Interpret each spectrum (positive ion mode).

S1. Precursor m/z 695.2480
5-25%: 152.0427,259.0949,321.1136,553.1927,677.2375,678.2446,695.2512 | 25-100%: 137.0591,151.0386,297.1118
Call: Composition C40H39O11+; not identified further. Confidence 0.95. It comes off at 3.4 min.
Peak formulas, by exact mass: 137.0591 C8H9O2+; 151.0386 C8H7O3+; 259.0949 C15H15O4+; 297.1118 C18H17O4+; 321.1136 C20H17O4+; 677.2375 C40H37O10+; 695.2512 C40H39O11+ (precursor)

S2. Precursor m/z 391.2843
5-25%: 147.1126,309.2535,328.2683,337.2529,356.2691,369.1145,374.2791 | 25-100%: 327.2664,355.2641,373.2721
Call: Composition C24H39O4+; not identified further. Class: Steroids and steroid derivatives. Confidence 1.00. It comes off at 3.7 min.
Peak formulas, by exact mass: 327.2664 C23H35O+; 337.2529 C24H33O+; 355.2641 C24H35O2+; 373.2721 C24H37O3+; 374.2791 C24H38O3+•

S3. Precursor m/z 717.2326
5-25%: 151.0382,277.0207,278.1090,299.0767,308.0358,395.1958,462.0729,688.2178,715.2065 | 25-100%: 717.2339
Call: Composition C40H38NaO11+; not identified further. Another ion of the same compound would help confirm this. Confidence 0.93. It comes off at 3.4 min.
Peak formulas, by exact mass: 151.0382 C8H7O3+; 277.0207 C9H9O10+; 278.1090 C22H14+•; 299.0767 C13H15O8+; 395.1958 C26H28NaO2+; 717.2339 C40H38NaO11+ (precursor)

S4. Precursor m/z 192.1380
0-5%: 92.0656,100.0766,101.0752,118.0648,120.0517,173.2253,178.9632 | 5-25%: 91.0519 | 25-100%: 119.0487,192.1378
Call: Composition C12H18NO+; not identified further. Class: Benzene and substituted derivatives. Confidence 1.00. It comes off at 3.3 min.
Peak formulas, by exact mass: 100.0766 C5H10NO+; 118.0648 C8H8N+; 119.0487 C8H7O+; 192.1378 C12H18NO+ (precursor)

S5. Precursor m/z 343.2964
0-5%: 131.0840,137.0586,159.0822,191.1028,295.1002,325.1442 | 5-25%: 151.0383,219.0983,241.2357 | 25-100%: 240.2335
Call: Composition C19H39N2O3+; not identified further. Class: Carboxylic acids and derivatives. Confidence 0.93. It comes off at 3.5 min.
Peak formulas, by exact mass: 137.0586 C8H9O2+; 240.2335 C15H30NO+
